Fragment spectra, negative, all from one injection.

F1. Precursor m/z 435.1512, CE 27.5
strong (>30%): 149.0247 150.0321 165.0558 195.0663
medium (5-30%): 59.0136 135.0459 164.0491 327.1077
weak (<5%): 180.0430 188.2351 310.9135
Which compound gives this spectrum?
The ion is C18H27O12-. Estimated probability 0.96.
Chance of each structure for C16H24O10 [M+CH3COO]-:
  COc1cc(C(O)C(O)CO)ccc1OC1OC(CO)C(O)C(O)C1O: 18%
  Guaiacylglycerol 2-glucoside, COc1cc(C(O)C(CO)OC2OC(CO)C(O)C(O)C2O)ccc1O: 8%
  something else: 74%
Peak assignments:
  m/z 59.0136 C2H3O2-
  m/z 135.0459 C8H7O2-
  m/z 149.0247 C8H5O3-
  m/z 150.0321 C8H6O3-•
  m/z 165.0558 C9H9O3-
  m/z 195.0663 C10H11O4-

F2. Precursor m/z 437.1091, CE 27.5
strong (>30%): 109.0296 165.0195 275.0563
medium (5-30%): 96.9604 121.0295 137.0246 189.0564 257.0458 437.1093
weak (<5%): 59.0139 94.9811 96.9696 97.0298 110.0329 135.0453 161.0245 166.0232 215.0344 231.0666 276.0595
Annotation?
C20H21O11-; most likely C20H22O11 as [M-H]-. No structure assigned. Estimated probability 0.99.
Peak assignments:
  m/z 59.0139 C2H3O2-
  m/z 109.0296 C6H5O2-
  m/z 121.0295 C7H5O2-
  m/z 137.0246 C7H5O3-
  m/z 165.0195 C8H5O4-
  m/z 189.0564 C11H9O3-
  m/z 257.0458 C14H9O5- (loss of C6H12O6)
  m/z 275.0563 C14H11O6- (loss of C6H10O5)
  m/z 437.1093 C20H21O11- precursor

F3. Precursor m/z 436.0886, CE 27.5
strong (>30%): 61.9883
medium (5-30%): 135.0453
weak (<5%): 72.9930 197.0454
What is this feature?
No annotation.

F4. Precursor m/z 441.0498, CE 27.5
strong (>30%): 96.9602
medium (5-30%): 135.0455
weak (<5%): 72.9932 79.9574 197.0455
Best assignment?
Best ion formula, uncertain: C18H17O11S-. Estimated probability 0.51.
Peak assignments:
  m/z 96.9602 HO4S-
  m/z 135.0455 C8H7O2-

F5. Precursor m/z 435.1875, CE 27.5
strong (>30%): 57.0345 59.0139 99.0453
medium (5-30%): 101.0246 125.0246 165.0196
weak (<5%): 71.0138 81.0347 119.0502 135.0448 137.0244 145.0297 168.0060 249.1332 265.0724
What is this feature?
The ion is C19H31O11-. Estimated probability 0.99.
Peak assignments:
  m/z 57.0345 C3H5O-
  m/z 59.0139 C2H3O2-
  m/z 81.0347 C5H5O-
  m/z 99.0453 C5H7O2-
  m/z 101.0246 C4H5O3-
  m/z 125.0246 C6H5O3-
  m/z 145.0297 C9H5O2-
  m/z 165.0196 C8H5O4-

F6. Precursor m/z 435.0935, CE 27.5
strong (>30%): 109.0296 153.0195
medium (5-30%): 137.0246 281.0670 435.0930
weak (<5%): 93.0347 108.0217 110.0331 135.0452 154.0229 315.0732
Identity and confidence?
C20H19O11-; most likely C20H20O11 as [M-H]-. No structure assigned. Estimated probability 0.98.
Peak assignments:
  m/z 93.0347 C6H5O-
  m/z 109.0296 C6H5O2-
  m/z 137.0246 C7H5O3-
  m/z 153.0195 C7H5O4-
  m/z 281.0670 C13H13O7- (loss of C7H6O4)
  m/z 315.0732 C13H15O9- (loss of C7H4O2)
  m/z 435.0930 C20H19O11- precursor

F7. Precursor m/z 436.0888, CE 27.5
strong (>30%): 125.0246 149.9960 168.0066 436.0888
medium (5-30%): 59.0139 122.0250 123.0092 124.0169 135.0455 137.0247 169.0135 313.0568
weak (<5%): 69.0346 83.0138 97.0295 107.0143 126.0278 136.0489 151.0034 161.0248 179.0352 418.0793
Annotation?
C19H18NO11-; most likely C19H19NO11 as [M-H]-. No structure assigned. Estimated probability 0.97.
Peak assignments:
  m/z 59.0139 C2H3O2-
  m/z 69.0346 C4H5O-
  m/z 97.0295 C5H5O2-
  m/z 122.0250 C6H4NO2-
  m/z 124.0169 C6H4O3-•
  m/z 125.0246 C6H5O3-
  m/z 135.0455 C8H7O2-
  m/z 137.0247 C7H5O3-
  m/z 168.0066 C7H4O5-•
  m/z 169.0135 C7H5O5-
  m/z 179.0352 C9H7O4-
  m/z 313.0568 C13H13O9- (loss of C6H5NO2)
  m/z 418.0793 C19H16NO10- (loss of H2O)
  m/z 436.0888 C19H18NO11- precursor

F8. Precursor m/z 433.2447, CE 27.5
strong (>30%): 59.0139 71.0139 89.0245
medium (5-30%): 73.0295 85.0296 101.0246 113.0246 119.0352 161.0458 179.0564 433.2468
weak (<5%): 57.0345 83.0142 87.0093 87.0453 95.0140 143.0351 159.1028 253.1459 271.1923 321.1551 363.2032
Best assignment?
The ion is C21H37O9-. Estimated probability 1.00.
Peak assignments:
  m/z 59.0139 C2H3O2-
  m/z 71.0139 C3H3O2-
  m/z 73.0295 C3H5O2-
  m/z 85.0296 C4H5O2-
  m/z 87.0453 C4H7O2-
  m/z 89.0245 C3H5O3-
  m/z 101.0246 C4H5O3-
  m/z 113.0246 C5H5O3-
  m/z 119.0352 C4H7O4-
  m/z 159.1028 C8H15O3-
  m/z 161.0458 C6H9O5-
  m/z 179.0564 C6H11O6-
  m/z 271.1923 C15H27O4- (loss of C6H10O5)
  m/z 321.1551 C14H25O8- (loss of C7H12O)
  m/z 363.2032 C17H31O8- (loss of C4H6O)
  m/z 433.2468 C21H37O9- precursor

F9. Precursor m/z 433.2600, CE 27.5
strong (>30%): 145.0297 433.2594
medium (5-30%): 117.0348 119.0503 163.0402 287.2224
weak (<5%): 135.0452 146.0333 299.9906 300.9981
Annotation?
C25H37O6-; most likely C25H38O6 as [M-H]-. No structure assigned. Estimated probability 0.99.
Chance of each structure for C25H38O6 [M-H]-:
  O=C(O)CCCCCCCC(O)CCCCCCCOC(=O)C=Cc1ccc(O)cc1 (in silico): 4%
  O=C(O)CCCCCCCCC(O)CCCCCCOC(=O)C=Cc1ccc(O)cc1 (in silico): 4%
  O=C(O)CCCCCCCCC(CCCCCCO)OC(=O)C=Cc1ccc(O)cc1 (in silico): 3%
  something else: 89%
Peak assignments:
  m/z 117.0348 C8H5O-
  m/z 119.0503 C8H7O-
  m/z 145.0297 C9H5O2-
  m/z 163.0402 C9H7O3-
  m/z 287.2224 C16H31O4- (loss of C9H6O2)
  m/z 433.2594 C25H37O6- precursor

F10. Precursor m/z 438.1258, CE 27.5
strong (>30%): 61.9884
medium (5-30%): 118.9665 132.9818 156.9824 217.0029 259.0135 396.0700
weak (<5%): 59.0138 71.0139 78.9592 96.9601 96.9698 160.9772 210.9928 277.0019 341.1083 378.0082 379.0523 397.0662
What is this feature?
No confident match or formula.

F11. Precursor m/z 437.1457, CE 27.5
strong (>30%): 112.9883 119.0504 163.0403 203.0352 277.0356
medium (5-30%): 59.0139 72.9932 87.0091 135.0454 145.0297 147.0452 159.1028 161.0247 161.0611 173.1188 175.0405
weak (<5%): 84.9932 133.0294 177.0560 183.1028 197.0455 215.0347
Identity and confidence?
The ion is C21H25O10-. Estimated probability 1.00.
Peak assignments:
  m/z 59.0139 C2H3O2-
  m/z 72.9932 C2HO3-
  m/z 84.9932 C3HO3-
  m/z 87.0091 C3H3O3-
  m/z 112.9883 C4HO4-
  m/z 119.0504 C8H7O-
  m/z 133.0294 C8H5O2-
  m/z 135.0454 C8H7O2-
  m/z 145.0297 C9H5O2-
  m/z 147.0452 C9H7O2-
  m/z 159.1028 C8H15O3-
  m/z 161.0247 C9H5O3-
  m/z 161.0611 C10H9O2-
  m/z 163.0403 C9H7O3-
  m/z 173.1188 C9H17O3-
  m/z 175.0405 C10H7O3-
  m/z 177.0560 C10H9O3-
  m/z 183.1028 C10H15O3-
  m/z 203.0352 C11H7O4-
  m/z 215.0347 C12H7O4-
  m/z 277.0356 C13H9O7- (loss of C8H16O3)

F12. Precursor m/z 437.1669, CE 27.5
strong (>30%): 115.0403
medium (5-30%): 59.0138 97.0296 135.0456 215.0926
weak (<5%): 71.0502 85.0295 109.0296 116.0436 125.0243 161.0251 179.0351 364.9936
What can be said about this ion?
Best ion formula, uncertain: C18H29O12-. Estimated probability 0.81.
Peak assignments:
  m/z 59.0138 C2H3O2-
  m/z 97.0296 C5H5O2-
  m/z 115.0403 C5H7O3-
  m/z 135.0456 C8H7O2-
  m/z 215.0926 C10H15O5-

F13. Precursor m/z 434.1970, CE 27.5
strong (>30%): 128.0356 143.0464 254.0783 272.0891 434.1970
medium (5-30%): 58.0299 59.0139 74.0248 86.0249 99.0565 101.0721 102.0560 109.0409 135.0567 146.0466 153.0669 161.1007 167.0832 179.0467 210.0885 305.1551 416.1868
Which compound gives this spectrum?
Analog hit: S-hexyl-glutathione | CCCCCCSCC(NC(=O)CCC(N)C(=O)O)C(=O)NCC(=O)O | [M-H]- | delta +44.0262 | +C2H4O. Formula C18H33N3O7S, [M-H]-. Treat the relationship as a lead only.
Peak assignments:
  m/z 58.0299 C2H4NO-
  m/z 74.0248 C2H4NO2-
  m/z 86.0249 C3H4NO2-
  m/z 99.0565 C4H7N2O-
  m/z 101.0721 C4H9N2O-
  m/z 102.0560 C4H8NO2-
  m/z 128.0356 C5H6NO3-
  m/z 135.0567 C7H7N2O-
  m/z 143.0464 C5H7N2O3-
  m/z 146.0466 C5H8NO4-
  m/z 153.0669 C7H9N2O2-
  m/z 161.1007 C8H17OS-
  m/z 167.0832 C8H11N2O2-
  m/z 179.0467 C8H7N2O3-
  m/z 210.0885 C9H12N3O3-
  m/z 254.0783 C10H12N3O5- (loss of C8H20O2S)
  m/z 272.0891 C10H14N3O6- (loss of C8H18OS)
  m/z 305.1551 C13H25N2O4S- (loss of C5H7NO3)
  m/z 416.1868 C18H30N3O6S- (loss of H2O)
  m/z 434.1970 C18H32N3O7S- precursor

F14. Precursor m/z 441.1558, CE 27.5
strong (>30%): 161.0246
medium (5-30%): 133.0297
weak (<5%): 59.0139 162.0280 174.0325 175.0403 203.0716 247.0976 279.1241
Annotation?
C24H25O8-; most likely C24H26O8 as [M-H]-. No structure assigned. Estimated probability 0.98.
Peak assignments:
  m/z 133.0297 C8H5O2-
  m/z 161.0246 C9H5O3-

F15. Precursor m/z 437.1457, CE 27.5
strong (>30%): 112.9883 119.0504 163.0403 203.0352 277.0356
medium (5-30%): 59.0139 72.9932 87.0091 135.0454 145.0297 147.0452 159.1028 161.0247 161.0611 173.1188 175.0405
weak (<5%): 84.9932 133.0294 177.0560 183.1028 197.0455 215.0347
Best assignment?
The ion is C21H25O10-. Estimated probability 1.00.
Peak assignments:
  m/z 59.0139 C2H3O2-
  m/z 72.9932 C2HO3-
  m/z 84.9932 C3HO3-
  m/z 87.0091 C3H3O3-
  m/z 112.9883 C4HO4-
  m/z 119.0504 C8H7O-
  m/z 133.0294 C8H5O2-
  m/z 135.0454 C8H7O2-
  m/z 145.0297 C9H5O2-
  m/z 147.0452 C9H7O2-
  m/z 159.1028 C8H15O3-
  m/z 161.0247 C9H5O3-
  m/z 161.0611 C10H9O2-
  m/z 163.0403 C9H7O3-
  m/z 173.1188 C9H17O3-
  m/z 175.0405 C10H7O3-
  m/z 177.0560 C10H9O3-
  m/z 183.1028 C10H15O3-
  m/z 203.0352 C11H7O4-
  m/z 215.0347 C12H7O4-
  m/z 277.0356 C13H9O7- (loss of C8H16O3)

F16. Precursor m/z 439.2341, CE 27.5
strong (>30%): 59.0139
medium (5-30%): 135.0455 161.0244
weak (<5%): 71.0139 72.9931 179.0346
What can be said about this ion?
Best ion formula, uncertain: C23H35O8-. Estimated probability 0.75.
Peak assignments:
  m/z 59.0139 C2H3O2-
  m/z 135.0455 C8H7O2-
  m/z 161.0244 C9H5O3-

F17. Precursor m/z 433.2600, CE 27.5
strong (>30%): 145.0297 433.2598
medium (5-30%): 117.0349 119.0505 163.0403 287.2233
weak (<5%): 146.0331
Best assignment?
C25H37O6-; most likely C25H38O6 as [M-H]-. No structure assigned. Estimated probability 0.99.
Chance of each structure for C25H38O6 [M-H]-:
  O=C(O)CCCCCCCC(O)CCCCCCCOC(=O)C=Cc1ccc(O)cc1 (in silico): 4%
  O=C(O)CCCCCCCCC(O)CCCCCCOC(=O)C=Cc1ccc(O)cc1 (in silico): 4%
  O=C(O)CCCCCCCCC(CCCCCCO)OC(=O)C=Cc1ccc(O)cc1 (in silico): 3%
  something else: 89%
Peak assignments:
  m/z 117.0349 C8H5O-
  m/z 119.0505 C8H7O-
  m/z 145.0297 C9H5O2-
  m/z 163.0403 C9H7O3-
  m/z 287.2233 C16H31O4- (loss of C9H6O2)
  m/z 433.2598 C25H37O6- precursor

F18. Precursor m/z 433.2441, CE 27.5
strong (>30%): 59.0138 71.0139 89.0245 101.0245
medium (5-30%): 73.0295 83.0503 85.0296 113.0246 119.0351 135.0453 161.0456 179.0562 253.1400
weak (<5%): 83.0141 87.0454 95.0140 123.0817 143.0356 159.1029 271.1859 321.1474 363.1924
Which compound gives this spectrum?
The ion is C21H37O9-. Estimated probability 1.00.
Peak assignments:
  m/z 59.0138 C2H3O2-
  m/z 71.0139 C3H3O2-
  m/z 73.0295 C3H5O2-
  m/z 83.0141 C4H3O2-
  m/z 83.0503 C5H7O-
  m/z 85.0296 C4H5O2-
  m/z 87.0454 C4H7O2-
  m/z 89.0245 C3H5O3-
  m/z 95.0140 C5H3O2-
  m/z 101.0245 C4H5O3-
  m/z 113.0246 C5H5O3-
  m/z 119.0351 C4H7O4-
  m/z 123.0817 C8H11O-
  m/z 135.0453 C8H7O2-
  m/z 143.0356 C6H7O4-
  m/z 161.0456 C6H9O5-
  m/z 179.0562 C6H11O6-

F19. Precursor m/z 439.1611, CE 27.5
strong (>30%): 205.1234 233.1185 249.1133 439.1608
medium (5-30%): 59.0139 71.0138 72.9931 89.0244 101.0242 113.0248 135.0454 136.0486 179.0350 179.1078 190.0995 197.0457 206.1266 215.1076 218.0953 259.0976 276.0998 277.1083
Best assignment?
C21H27O10-; most likely C21H28O10 as [M-H]-. No structure assigned. Estimated probability 0.99.
Peak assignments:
  m/z 59.0139 C2H3O2-
  m/z 71.0138 C3H3O2-
  m/z 72.9931 C2HO3-
  m/z 89.0244 C3H5O3-
  m/z 101.0242 C4H5O3-
  m/z 113.0248 C5H5O3-
  m/z 135.0454 C8H7O2-
  m/z 179.0350 C9H7O4-
  m/z 179.1078 C11H15O2-
  m/z 197.0457 C9H9O5-
  m/z 205.1234 C13H17O2-
  m/z 215.1076 C14H15O2-
  m/z 233.1185 C14H17O3-
  m/z 249.1133 C14H17O4- (loss of C7H10O6)
  m/z 259.0976 C15H15O4- (loss of C6H12O6)
  m/z 276.0998 C15H16O5-•
  m/z 277.1083 C15H17O5- (loss of C6H10O5)
  m/z 439.1608 C21H27O10- precursor

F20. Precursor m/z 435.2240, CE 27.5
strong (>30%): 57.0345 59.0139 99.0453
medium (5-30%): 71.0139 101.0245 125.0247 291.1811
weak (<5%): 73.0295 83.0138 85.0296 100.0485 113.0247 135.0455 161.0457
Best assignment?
The ion is C20H35O10-. Estimated probability 1.00.
Peak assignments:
  m/z 57.0345 C3H5O-
  m/z 59.0139 C2H3O2-
  m/z 71.0139 C3H3O2-
  m/z 73.0295 C3H5O2-
  m/z 99.0453 C5H7O2-
  m/z 101.0245 C4H5O3-
  m/z 125.0247 C6H5O3-
  m/z 291.1811 C14H27O6- (loss of C6H8O4)

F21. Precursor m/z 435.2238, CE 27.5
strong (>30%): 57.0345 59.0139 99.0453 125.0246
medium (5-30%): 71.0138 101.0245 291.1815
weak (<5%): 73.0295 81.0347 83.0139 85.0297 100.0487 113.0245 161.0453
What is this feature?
The ion is C20H35O10-. Estimated probability 1.00.
Peak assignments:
  m/z 57.0345 C3H5O-
  m/z 59.0139 C2H3O2-
  m/z 71.0138 C3H3O2-
  m/z 73.0295 C3H5O2-
  m/z 99.0453 C5H7O2-
  m/z 101.0245 C4H5O3-
  m/z 125.0246 C6H5O3-
  m/z 291.1815 C14H27O6- (loss of C6H8O4)

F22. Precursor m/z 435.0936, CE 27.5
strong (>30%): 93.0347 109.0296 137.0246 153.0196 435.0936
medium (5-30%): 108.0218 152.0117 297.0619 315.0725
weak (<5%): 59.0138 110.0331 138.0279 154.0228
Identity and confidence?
C20H19O11-; most likely C20H20O11 as [M-H]-. No structure assigned. Estimated probability 1.00.
Peak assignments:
  m/z 93.0347 C6H5O-
  m/z 108.0218 C6H4O2-•
  m/z 109.0296 C6H5O2-
  m/z 137.0246 C7H5O3-
  m/z 152.0117 C7H4O4-•
  m/z 153.0196 C7H5O4-
  m/z 297.0619 C13H13O8- (loss of C7H6O3)
  m/z 315.0725 C13H15O9- (loss of C7H4O2)
  m/z 435.0936 C20H19O11- precursor

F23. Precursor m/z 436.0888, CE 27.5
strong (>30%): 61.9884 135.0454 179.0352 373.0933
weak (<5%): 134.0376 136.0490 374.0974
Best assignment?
Unassigned.

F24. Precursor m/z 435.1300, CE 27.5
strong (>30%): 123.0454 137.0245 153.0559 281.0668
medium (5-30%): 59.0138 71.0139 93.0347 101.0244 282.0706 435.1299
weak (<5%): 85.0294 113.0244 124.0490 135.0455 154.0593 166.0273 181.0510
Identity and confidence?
The ion is C21H23O10-. Likely class: Organooxygen compounds. Estimated probability 1.00.
Peak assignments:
  m/z 59.0138 C2H3O2-
  m/z 71.0139 C3H3O2-
  m/z 93.0347 C6H5O-
  m/z 101.0244 C4H5O3-
  m/z 123.0454 C7H7O2-
  m/z 137.0245 C7H5O3-
  m/z 153.0559 C8H9O3-
  m/z 281.0668 C13H13O7- (loss of C8H10O3)
  m/z 435.1299 C21H23O10- precursor

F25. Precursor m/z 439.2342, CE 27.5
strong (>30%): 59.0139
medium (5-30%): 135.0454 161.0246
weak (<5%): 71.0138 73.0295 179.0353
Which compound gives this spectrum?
C23H35O8-; most likely C23H36O8 as [M-H]-. No structure assigned. Estimated probability 0.95.
Peak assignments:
  m/z 59.0139 C2H3O2-
  m/z 135.0454 C8H7O2-
  m/z 161.0246 C9H5O3-
